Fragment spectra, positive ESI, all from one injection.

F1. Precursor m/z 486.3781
+++ > 40 %	397.310 [C27H41O2+ (H11NO4 lost)]; 415.321 [C27H43O3+ (H9NO3 lost)]; 433.331 [C27H45O4+ (2 H2O + NH3 lost)]
++ 10–40 %	89.060; 95.085 [C7H11+]; 141.091 [C8H13O2+]; 159.102 [C8H15O3+]; 213.163 [C16H21+]; 253.195 [C19H25+]; 379.299
ID: Ion formula C27H52NO6+; adduct and structure open. Likely class: Steroids and steroid derivatives. Estimated probability 0.99. RT = 273 s

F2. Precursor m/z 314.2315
+++ > 40 %	85.028 [C4H5O2+]
++ 10–40 %	255.159 [C14H23O4+ (C3H9N lost)]; 314.232 [C17H32NO4+ (precursor)]
+ ≤ 10 %	60.081 [C3H10N+]; 69.070; 73.029; 153.127 [C10H17O+ (C7H15NO3 lost)]; 157.049
ID: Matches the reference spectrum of CAR 10:1: C17H32NO4, ion [M]+. Double-bond position and branching are not determined. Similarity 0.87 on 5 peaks. RT = 275 s

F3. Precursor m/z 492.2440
+++ > 40 %	133.101; 157.101 [C12H13+]; 175.112 [C12H15O+]
++ 10–40 %	105.070 [C8H9+]; 117.070 [C9H9+]; 119.086 [C9H11+]; 129.070 [C10H9+]; 131.085 [C10H11+]; 235.133 [C14H19O3+]; 295.154 [C16H23O5+ (C6H15NO6 lost)]
ID: C22H38NO11+; most likely C22H34O11 as [M+NH4]+. No structure assigned. Estimated probability 0.98. RT = 276 s

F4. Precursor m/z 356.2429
+++ > 40 %	153.127 [C10H17O+]; 356.243 [C19H34NO5+ (precursor)]
++ 10–40 %	60.081 [C3H10N+]; 67.055 [C5H7+]; 79.054 [C6H7+]; 81.070 [C6H9+]; 85.028 [C4H5O2+]; 93.070 [C7H9+]; 107.085 [C8H11+]; 135.117 [C10H15+]
ID: C19H34NO5+; most likely C19H33NO5 as [M+H]+. No structure assigned. Estimated probability 0.91. RT = 276 s

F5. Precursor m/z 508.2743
+++ > 40 %	83.049 [C5H7O+]
++ 10–40 %	147.117 [C11H15+]; 173.132 [C13H17+]; 191.143 [C13H19O+]
+ ≤ 10 %	93.070 [C7H9+]; 95.085 [C7H11+]; 117.070 [C9H9+]; 119.086 [C9H11+]; 131.085 [C10H11+]; 145.101 [C11H13+]
ID: C23H42NO11+; most likely C23H38O11 as [M+NH4]+. No structure assigned. Estimated probability 0.90. RT = 278 s

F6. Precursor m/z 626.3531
+++ > 40 %	414.300 [C26H40NO3+]
++ 10–40 %	76.039 [C2H6NO2+]; 87.044 [C4H7O2+]; 89.060 [C4H9O2+]; 133.086; 158.081 [C7H12NO3+]; 201.163 [C15H21+]; 321.258 [C24H33+]; 339.268 [C24H35O+]; 415.303
ID: C32H52NO11+; most likely C32H51NO11 as [M+H]+. No structure assigned. Likely class: Steroids and steroid derivatives. Estimated probability 0.93. RT = 280 s.
Structure candidates for C32H51NO11 [M+H]+, most likely first: Glycochenodeoxycholic acid 3-glucuronide, CC(CCC(=O)NCC(=O)O)C1CCC2C3C(O)CC4CC(OC5OC(C(=O)O)C(O)C(O)C5O)CCC4(C)C3CCC12C (17%) | CC(CCC(=O)NCC(=O)O)C1CCC2C3CCC4CC(OC5OC(C(=O)O)C(O)C(O)C5O)CCC4(C)C3CC(O)C12C (in silico) (12%) | other (71%)

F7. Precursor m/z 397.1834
+++ > 40 %	337.162 [C16H26NaO6+ (C2H4O2 lost)]; 397.183 [C18H30NaO8+ (precursor)]
++ 10–40 %	81.070 [C6H9+]; 85.028 [C4H5O2+]; 95.085 [C7H11+]; 135.117 [C10H15+]; 143.107 [C8H15O2+]; 217.120 [C12H18NaO2+ (C6H12O6 lost)]; 277.140 [C14H22NaO4+ (C4H8O4 lost)]; 351.131
ID: C18H30NaO8+; most likely C18H30O8 as [M+Na]+. No structure assigned. Likely class: Carboxylic acids and derivatives. Estimated probability 0.92. RT = 280 s

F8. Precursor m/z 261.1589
+++ > 40 %	136.112 [C9H14N+ (C6H7NO2 lost)]; 217.170 [C14H21N2+ (CO2 lost)]
++ 10–40 %	94.065 [C6H8N+ (C9H13NO2 lost)]
+ ≤ 10 %	67.055; 81.070 [C6H9+ (C9H12N2O2 lost)]; 108.081; 134.096 [C9H12N+ (C6H9NO2 lost)]; 137.115; 156.102; 218.173
ID: Ion formula probably C15H21N2O2+. Estimated probability 0.78. RT = 280 s

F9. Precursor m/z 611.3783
+++ > 40 %	87.044 [C4H7O2+]; 89.060 [C4H9O2+]; 133.086; 381.314 [C27H41O+]
++ 10–40 %	73.029 [C3H5O2+]; 81.070 [C6H9+]; 95.086 [C7H11+]; 107.086 [C8H11+]; 109.101 [C8H13+]; 399.326 [C27H43O2+]
ID: Ion formula C33H55O10+; adduct and structure open. Likely class: Steroids and steroid derivatives. Estimated probability 0.94. RT = 281 s

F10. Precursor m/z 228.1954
+++ > 40 %	81.070 [C6H9+ (C7H17NO2 lost)]; 83.086 [C6H11+ (C7H15NO2 lost)]; 95.085 [C7H11+ (C6H15NO2 lost)]; 109.101 [C8H13+ (C5H13NO2 lost)]; 175.148 [C13H19+ (2 H2O + NH3 lost)]
++ 10–40 %	67.055 [C5H7+ (C8H19NO2 lost)]; 69.070 [C5H9+ (C8H17NO2 lost)]; 97.101 [C7H13+ (C6H13NO2 lost)]; 133.101; 193.158 [C13H21O+ (H2O + NH3 lost)]
ID: Ion formula C13H26NO2+; adduct and structure open. Estimated probability 1.00. RT = 281 s

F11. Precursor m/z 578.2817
+++ > 40 %	89.060 [C4H9O2+]; 95.049 [C6H7O+]; 143.085 [C11H11+]; 201.127 [C14H17O+]
++ 10–40 %	81.070 [C6H9+]; 117.070 [C9H9+]; 131.086 [C10H11+]; 133.086; 159.117 [C12H15+]; 261.148 [C16H21O3+]
ID: C26H44NO13+; most likely C26H40O13 as [M+NH4]+. No structure assigned. Estimated probability 0.99. RT = 283 s

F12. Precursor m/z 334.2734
+++ > 40 %	91.054 [C7H7+]; 334.273 [C21H36NO2+ (precursor)]
++ 10–40 %	58.066 [C3H8N+]; 242.211 [C14H28NO2+ (C7H8 lost)]
+ ≤ 10 %	81.070 [C6H9+]; 83.086 [C6H11+]; 93.070; 95.086 [C7H11+]; 109.101; 260.128
ID: C21H36NO2+; most likely C21H36NO2 as [M]+. No structure assigned. Likely class: Benzene and substituted derivatives. Estimated probability 0.95. RT = 283 s.
Structure candidates for C21H36NO2 [M]+, most likely first: C[N+](C)(CCCCCCCCCCCC(=O)O)Cc1ccccc1 (in silico) (20%) | other (80%)

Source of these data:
Sample origin: Homo sapiens
Mass spectrometer: Q Exactive
Study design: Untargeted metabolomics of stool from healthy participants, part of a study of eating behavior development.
Method: C18 RP-UHPLC, Q Exactive, positive mode
Material: stool
Clinical group: healthy
Extract: ethanol-water (9:1)
Data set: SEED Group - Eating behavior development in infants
Tags: Metabolomics
Accession: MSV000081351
